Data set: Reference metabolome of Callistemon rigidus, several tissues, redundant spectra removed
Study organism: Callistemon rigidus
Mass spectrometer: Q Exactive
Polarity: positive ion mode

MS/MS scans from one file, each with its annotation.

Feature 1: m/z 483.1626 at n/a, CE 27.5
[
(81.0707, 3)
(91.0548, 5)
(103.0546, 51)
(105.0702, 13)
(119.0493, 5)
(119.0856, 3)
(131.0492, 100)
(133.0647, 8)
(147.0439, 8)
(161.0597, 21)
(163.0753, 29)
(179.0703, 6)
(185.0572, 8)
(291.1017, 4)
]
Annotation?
Likely formula C24H28O9 ([M+Na]+, ion C24H28NaO9+).
Ranked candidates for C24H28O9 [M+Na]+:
- COc1cc(C(O)C(COC(C)=O)Oc2ccc(C=CCOC(C)=O)cc2OC)ccc1O (0.50)
- COc1cc(C(O)C(COC(C)=O)Oc2ccc(C=CCOC(C)=O)cc2)cc(OC)c1O (0.04)
- other (0.46)
Assigned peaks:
- 185.0572 = C10H10NaO2+
- 179.0703 = C10H11O3+
- 163.0753 = C10H11O2+
- 161.0597 = C10H9O2+
- 147.0439 = C9H7O2+
- 133.0647 = C9H9O+
- 131.0492 = C9H7O+
- 119.0493 = C8H7O+
- 105.0702 = C8H9+
- 103.0546 = C8H7+
- 91.0548 = C7H7+

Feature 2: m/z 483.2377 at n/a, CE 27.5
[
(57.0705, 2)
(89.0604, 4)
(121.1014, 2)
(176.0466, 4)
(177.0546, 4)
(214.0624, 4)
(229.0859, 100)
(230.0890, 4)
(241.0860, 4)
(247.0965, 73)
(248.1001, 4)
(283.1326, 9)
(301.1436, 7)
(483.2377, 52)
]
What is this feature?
Precursor ion composition C28H35O7+; no structure assigned.
Assigned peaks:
- 483.2377 = C28H35O7+ precursor
- 301.1436 = C18H21O4+ loss of C10H14O3
- 283.1326 = C18H19O3+
- 247.0965 = C14H15O4+
- 241.0860 = C15H13O3+
- 229.0859 = C14H13O3+
- 177.0546 = C10H9O3+

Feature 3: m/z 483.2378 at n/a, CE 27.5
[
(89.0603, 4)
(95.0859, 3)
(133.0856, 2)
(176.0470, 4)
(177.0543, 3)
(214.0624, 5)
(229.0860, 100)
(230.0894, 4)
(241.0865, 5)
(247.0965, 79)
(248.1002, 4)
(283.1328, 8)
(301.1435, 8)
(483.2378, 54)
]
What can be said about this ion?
Level 4: C28H35O7+.
Assigned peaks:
- 483.2378 = C28H35O7+ precursor
- 301.1435 = C18H21O4+ loss of C10H14O3
- 283.1328 = C18H19O3+
- 247.0965 = C14H15O4+
- 241.0865 = C15H13O3+
- 229.0860 = C14H13O3+

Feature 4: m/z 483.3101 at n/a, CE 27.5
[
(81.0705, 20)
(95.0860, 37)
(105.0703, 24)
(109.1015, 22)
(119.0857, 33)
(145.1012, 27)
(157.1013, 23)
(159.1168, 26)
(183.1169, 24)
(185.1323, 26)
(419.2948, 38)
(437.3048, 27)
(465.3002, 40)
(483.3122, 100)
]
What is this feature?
Level 4: C30H43O5+.
Assigned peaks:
- 483.3122 = C30H43O5+ precursor
- 465.3002 = C30H41O4+ loss of H2O
- 437.3048 = C29H41O3+ loss of CH2O2
- 419.2948 = C29H39O2+ loss of CH2O2 + H2O
- 185.1323 = C14H17+
- 183.1169 = C14H15+
- 159.1168 = C12H15+
- 157.1013 = C12H13+
- 145.1012 = C11H13+
- 119.0857 = C9H11+
- 109.1015 = C8H13+
- 105.0703 = C8H9+
- 95.0860 = C7H11+
- 81.0705 = C6H9+

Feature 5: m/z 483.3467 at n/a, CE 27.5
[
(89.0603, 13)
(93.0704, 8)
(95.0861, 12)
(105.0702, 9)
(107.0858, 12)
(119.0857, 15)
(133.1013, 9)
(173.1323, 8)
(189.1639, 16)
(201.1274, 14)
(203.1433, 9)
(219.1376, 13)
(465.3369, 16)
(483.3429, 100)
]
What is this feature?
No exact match. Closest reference: enoxolone, CC1(C(=O)O)CCC2(C)CCC3(C)C(=CC(=O)C4C5(C)CCC(O)C(C)(C)C5CCC43C)C2C1 ([M+H-H2O]+ 453.3363), shifted by +30.0106 (+CH2O). Ion formula C31H47O4+. The formula is firmer than the structure.
Assigned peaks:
- 483.3429 = C31H47O4+ precursor
- 465.3369 = C31H45O3+ loss of H2O
- 203.1433 = C14H19O+
- 201.1274 = C14H17O+
- 189.1639 = C14H21+
- 173.1323 = C13H17+
- 133.1013 = C10H13+
- 119.0857 = C9H11+
- 107.0858 = C8H11+
- 105.0702 = C8H9+
- 95.0861 = C7H11+
- 93.0704 = C7H9+

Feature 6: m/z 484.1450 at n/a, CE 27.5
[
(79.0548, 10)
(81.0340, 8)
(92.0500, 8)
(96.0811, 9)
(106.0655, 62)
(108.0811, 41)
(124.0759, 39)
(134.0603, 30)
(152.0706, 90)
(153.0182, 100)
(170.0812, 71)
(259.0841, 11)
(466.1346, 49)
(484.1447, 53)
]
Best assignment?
Ion formula C21H26NO12+; adduct and structure open. Class: Pyridines and derivatives.
Assigned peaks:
- 484.1447 = C21H26NO12+ precursor
- 466.1346 = C21H24NO11+ loss of H2O
- 259.0841 = C14H13NO4+•
- 170.0812 = C8H12NO3+
- 153.0182 = C7H5O4+
- 152.0706 = C8H10NO2+
- 134.0603 = C8H8NO+
- 124.0759 = C7H10NO+
- 108.0811 = C7H10N+
- 106.0655 = C7H8N+
- 96.0811 = C6H10N+
- 92.0500 = C6H6N+
- 81.0340 = C5H5O+
- 79.0548 = C6H7+

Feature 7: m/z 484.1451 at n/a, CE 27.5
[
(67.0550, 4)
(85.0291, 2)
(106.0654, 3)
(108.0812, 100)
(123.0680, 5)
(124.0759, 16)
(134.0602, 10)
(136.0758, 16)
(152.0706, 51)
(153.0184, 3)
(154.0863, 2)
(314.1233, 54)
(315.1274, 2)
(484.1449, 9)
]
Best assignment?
Ion formula C21H26NO12+; adduct and structure open.
Assigned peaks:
- 484.1449 = C21H26NO12+ precursor
- 314.1233 = C14H20NO7+ loss of C7H6O5
- 152.0706 = C8H10NO2+
- 136.0758 = C8H10NO+
- 134.0602 = C8H8NO+
- 124.0759 = C7H10NO+
- 108.0812 = C7H10N+

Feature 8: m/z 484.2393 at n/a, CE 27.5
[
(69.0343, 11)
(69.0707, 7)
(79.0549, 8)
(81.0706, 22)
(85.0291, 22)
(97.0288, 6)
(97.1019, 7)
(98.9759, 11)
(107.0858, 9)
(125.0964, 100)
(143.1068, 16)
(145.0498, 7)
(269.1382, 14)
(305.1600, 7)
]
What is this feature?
Likely formula C20H34O12 ([M+NH4]+, ion C20H38NO12+).
Assigned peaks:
- 305.1600 = C14H25O7+ loss of C6H13NO5
- 145.0498 = C6H9O4+
- 143.1068 = C8H15O2+
- 125.0964 = C8H13O+
- 107.0858 = C8H11+
- 97.1019 = C7H13+
- 97.0288 = C5H5O2+
- 85.0291 = C4H5O2+
- 81.0706 = C6H9+
- 79.0549 = C6H7+
- 69.0707 = C5H9+
- 69.0343 = C4H5O+

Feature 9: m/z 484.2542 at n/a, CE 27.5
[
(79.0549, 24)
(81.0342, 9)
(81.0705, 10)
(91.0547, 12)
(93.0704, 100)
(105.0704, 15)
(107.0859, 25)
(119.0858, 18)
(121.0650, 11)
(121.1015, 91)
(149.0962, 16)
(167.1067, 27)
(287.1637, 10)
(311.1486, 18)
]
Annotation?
Likely formula C24H34O9 ([M+NH4]+, ion C24H38NO9+).
Assigned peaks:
- 311.1486 = C16H23O6+ loss of C8H15NO3
- 287.1637 = C18H23O3+ loss of C6H15NO6
- 167.1067 = C10H15O2+
- 149.0962 = C10H13O+
- 121.1015 = C9H13+
- 121.0650 = C8H9O+
- 119.0858 = C9H11+
- 107.0859 = C8H11+
- 105.0704 = C8H9+
- 93.0704 = C7H9+
- 91.0547 = C7H7+
- 81.0705 = C6H9+
- 81.0342 = C5H5O+
- 79.0549 = C6H7+

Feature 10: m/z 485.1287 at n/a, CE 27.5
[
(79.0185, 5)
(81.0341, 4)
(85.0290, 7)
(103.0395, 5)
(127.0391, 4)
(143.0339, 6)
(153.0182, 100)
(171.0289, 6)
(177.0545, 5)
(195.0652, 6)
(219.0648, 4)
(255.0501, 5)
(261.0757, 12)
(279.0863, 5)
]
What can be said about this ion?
Ion formula C21H25O13+; adduct and structure open.
Assigned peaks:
- 279.0863 = C14H15O6+
- 261.0757 = C14H13O5+
- 255.0501 = C11H11O7+
- 219.0648 = C12H11O4+
- 195.0652 = C10H11O4+
- 177.0545 = C10H9O3+
- 171.0289 = C7H7O5+
- 153.0182 = C7H5O4+
- 143.0339 = C6H7O4+
- 103.0395 = C4H7O3+
- 85.0290 = C4H5O2+
- 81.0341 = C5H5O+
- 79.0185 = C5H3O+

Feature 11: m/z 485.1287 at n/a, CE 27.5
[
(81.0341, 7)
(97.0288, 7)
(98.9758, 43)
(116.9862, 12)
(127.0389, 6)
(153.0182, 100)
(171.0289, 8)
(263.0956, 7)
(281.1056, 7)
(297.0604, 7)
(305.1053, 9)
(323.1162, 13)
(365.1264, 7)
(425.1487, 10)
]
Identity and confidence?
Ion formula C21H25O13+; adduct and structure open.
Assigned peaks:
- 297.0604 = C13H13O8+ loss of C8H12O5
- 171.0289 = C7H7O5+
- 153.0182 = C7H5O4+
- 127.0389 = C6H7O3+
- 97.0288 = C5H5O2+
- 81.0341 = C5H5O+

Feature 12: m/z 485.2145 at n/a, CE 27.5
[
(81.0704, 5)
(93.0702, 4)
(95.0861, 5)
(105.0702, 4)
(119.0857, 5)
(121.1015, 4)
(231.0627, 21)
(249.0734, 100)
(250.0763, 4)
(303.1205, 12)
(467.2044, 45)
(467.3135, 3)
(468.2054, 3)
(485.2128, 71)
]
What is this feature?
Best ion formula, uncertain: C25H34NaO8+.
Assigned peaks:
- 485.2128 = C25H34NaO8+ precursor
- 467.2044 = C25H32NaO7+ loss of H2O
- 303.1205 = C15H20NaO5+ loss of C10H14O3
- 249.0734 = C11H14NaO5+
- 231.0627 = C11H12NaO4+
- 121.1015 = C9H13+
- 119.0857 = C9H11+
- 95.0861 = C7H11+
- 81.0704 = C6H9+

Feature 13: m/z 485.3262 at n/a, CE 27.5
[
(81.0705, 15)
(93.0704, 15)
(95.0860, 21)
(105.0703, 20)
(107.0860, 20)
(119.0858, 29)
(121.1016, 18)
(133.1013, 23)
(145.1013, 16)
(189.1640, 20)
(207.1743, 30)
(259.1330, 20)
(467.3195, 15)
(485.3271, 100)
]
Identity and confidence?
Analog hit: Asiatic Acid | CC1CCC2(C(=O)O)CCC3(C)C(=CCC4C5(C)CC(O)C(O)C(C)(CO)C5CCC43C)C2C1C | [M+H-H2O]+ | delta +13.9793 | +O -H2. Ion formula C30H45O5+. Likely change: CH2 oxidized to a carbonyl. The link is tentative.
Assigned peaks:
- 485.3271 = C30H45O5+ precursor
- 189.1640 = C14H21+
- 145.1013 = C11H13+
- 133.1013 = C10H13+
- 121.1016 = C9H13+
- 119.0858 = C9H11+
- 107.0860 = C8H11+
- 105.0703 = C8H9+
- 95.0860 = C7H11+
- 93.0704 = C7H9+
- 81.0705 = C6H9+

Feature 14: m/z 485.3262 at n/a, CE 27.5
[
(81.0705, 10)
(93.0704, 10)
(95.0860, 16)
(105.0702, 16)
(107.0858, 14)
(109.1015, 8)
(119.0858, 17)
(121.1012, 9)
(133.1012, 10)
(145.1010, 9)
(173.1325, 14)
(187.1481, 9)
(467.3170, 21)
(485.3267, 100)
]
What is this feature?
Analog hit: enoxolone | CC1(C(=O)O)CCC2(C)CCC3(C)C(=CC(=O)C4C5(C)CCC(O)C(C)(C)C5CCC43C)C2C1 | [M+H-H2O]+ | delta +31.9898 | +O2. That gives C30H45O5+. Reads as two more oxygens. The link is tentative.
Assigned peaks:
- 485.3267 = C30H45O5+ precursor
- 467.3170 = C30H43O4+ loss of H2O
- 187.1481 = C14H19+
- 173.1325 = C13H17+
- 145.1010 = C11H13+
- 133.1012 = C10H13+
- 121.1012 = C9H13+
- 119.0858 = C9H11+
- 109.1015 = C8H13+
- 107.0858 = C8H11+
- 105.0702 = C8H9+
- 95.0860 = C7H11+
- 93.0704 = C7H9+
- 81.0705 = C6H9+

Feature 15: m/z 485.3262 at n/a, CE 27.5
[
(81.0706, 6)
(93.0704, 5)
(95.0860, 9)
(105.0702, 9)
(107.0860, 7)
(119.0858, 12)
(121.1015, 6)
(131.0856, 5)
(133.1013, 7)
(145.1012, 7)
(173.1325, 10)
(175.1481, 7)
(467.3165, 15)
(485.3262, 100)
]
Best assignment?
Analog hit: Asiatic Acid | CC1CCC2(C(=O)O)CCC3(C)C(=CCC4C5(C)CC(O)C(O)C(C)(CO)C5CCC43C)C2C1C | [M+H-H2O]+ | delta +13.9793 | +O -H2. Ion formula C30H45O5+. Reads as CH2 oxidized to a carbonyl. The scaffold is a hypothesis.
Assigned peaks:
- 485.3262 = C30H45O5+ precursor
- 467.3165 = C30H43O4+ loss of H2O
- 175.1481 = C13H19+
- 173.1325 = C13H17+
- 145.1012 = C11H13+
- 133.1013 = C10H13+
- 131.0856 = C10H11+
- 121.1015 = C9H13+
- 119.0858 = C9H11+
- 107.0860 = C8H11+
- 105.0702 = C8H9+
- 95.0860 = C7H11+
- 93.0704 = C7H9+
- 81.0706 = C6H9+

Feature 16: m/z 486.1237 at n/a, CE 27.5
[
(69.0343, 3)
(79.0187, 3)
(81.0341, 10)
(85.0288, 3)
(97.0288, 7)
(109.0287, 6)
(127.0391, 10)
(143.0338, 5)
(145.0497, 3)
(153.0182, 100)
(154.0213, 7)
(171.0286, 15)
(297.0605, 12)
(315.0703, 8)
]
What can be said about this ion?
Likely formula C20H20O13 ([M+NH4]+, ion C20H24NO13+).
Assigned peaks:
- 297.0605 = C13H13O8+ loss of C7H11NO5
- 171.0286 = C7H7O5+
- 153.0182 = C7H5O4+
- 143.0338 = C6H7O4+
- 127.0391 = C6H7O3+
- 109.0287 = C6H5O2+
- 97.0288 = C5H5O2+
- 81.0341 = C5H5O+

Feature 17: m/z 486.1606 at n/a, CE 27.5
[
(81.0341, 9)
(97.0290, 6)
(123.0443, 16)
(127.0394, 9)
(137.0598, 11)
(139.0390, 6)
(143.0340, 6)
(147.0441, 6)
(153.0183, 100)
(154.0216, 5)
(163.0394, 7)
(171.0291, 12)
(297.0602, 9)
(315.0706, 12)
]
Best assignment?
Likely formula C21H24O12 ([M+NH4]+, ion C21H28NO12+).
Assigned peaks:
- 315.0706 = C13H15O9+ loss of C8H13NO3
- 297.0602 = C13H13O8+ loss of C8H15NO4
- 171.0291 = C7H7O5+
- 163.0394 = C9H7O3+
- 153.0183 = C7H5O4+
- 147.0441 = C9H7O2+
- 143.0340 = C6H7O4+
- 139.0390 = C7H7O3+
- 137.0598 = C8H9O2+
- 127.0394 = C6H7O3+
- 123.0443 = C7H7O2+
- 97.0290 = C5H5O2+
- 81.0341 = C5H5O+

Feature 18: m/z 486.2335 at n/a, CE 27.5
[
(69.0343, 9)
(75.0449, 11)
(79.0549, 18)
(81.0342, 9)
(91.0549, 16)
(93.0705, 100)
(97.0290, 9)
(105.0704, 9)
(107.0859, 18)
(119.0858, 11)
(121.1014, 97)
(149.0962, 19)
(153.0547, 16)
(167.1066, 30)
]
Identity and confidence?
Likely formula C23H32O10 ([M+NH4]+, ion C23H36NO10+).
Assigned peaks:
- 167.1066 = C10H15O2+
- 153.0547 = C8H9O3+
- 149.0962 = C10H13O+
- 121.1014 = C9H13+
- 119.0858 = C9H11+
- 107.0859 = C8H11+
- 105.0704 = C8H9+
- 97.0290 = C5H5O2+
- 93.0705 = C7H9+
- 91.0549 = C7H7+
- 81.0342 = C5H5O+
- 79.0549 = C6H7+
- 75.0449 = C3H7O2+
- 69.0343 = C4H5O+

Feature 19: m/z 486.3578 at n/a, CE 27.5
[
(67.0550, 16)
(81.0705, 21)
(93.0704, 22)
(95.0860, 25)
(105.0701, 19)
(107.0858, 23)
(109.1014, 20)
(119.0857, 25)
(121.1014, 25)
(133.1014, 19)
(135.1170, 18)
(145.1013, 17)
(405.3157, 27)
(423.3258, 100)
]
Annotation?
Likely formula C30H44O4 ([M+NH4]+, ion C30H48NO4+).
Assigned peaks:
- 423.3258 = C29H43O2+ loss of CH5NO2
- 405.3157 = C29H41O+ loss of CH7NO3
- 145.1013 = C11H13+
- 135.1170 = C10H15+
- 133.1014 = C10H13+
- 121.1014 = C9H13+
- 119.0857 = C9H11+
- 109.1014 = C8H13+
- 107.0858 = C8H11+
- 105.0701 = C8H9+
- 95.0860 = C7H11+
- 93.0704 = C7H9+
- 81.0705 = C6H9+
- 67.0550 = C5H7+

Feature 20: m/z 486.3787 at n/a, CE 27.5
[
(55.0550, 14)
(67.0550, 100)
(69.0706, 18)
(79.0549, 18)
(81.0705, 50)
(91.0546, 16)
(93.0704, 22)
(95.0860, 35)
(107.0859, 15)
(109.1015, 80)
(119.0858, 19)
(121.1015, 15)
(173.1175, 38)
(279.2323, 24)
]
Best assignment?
Likely formula C27H48O6 ([M+NH4]+, ion C27H52NO6+).
Assigned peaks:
- 279.2323 = C18H31O2+
- 173.1175 = C9H17O3+
- 121.1015 = C9H13+
- 119.0858 = C9H11+
- 109.1015 = C8H13+
- 107.0859 = C8H11+
- 95.0860 = C7H11+
- 93.0704 = C7H9+
- 91.0546 = C7H7+
- 81.0705 = C6H9+
- 79.0549 = C6H7+
- 69.0706 = C5H9+
- 67.0550 = C5H7+
- 55.0550 = C4H7+
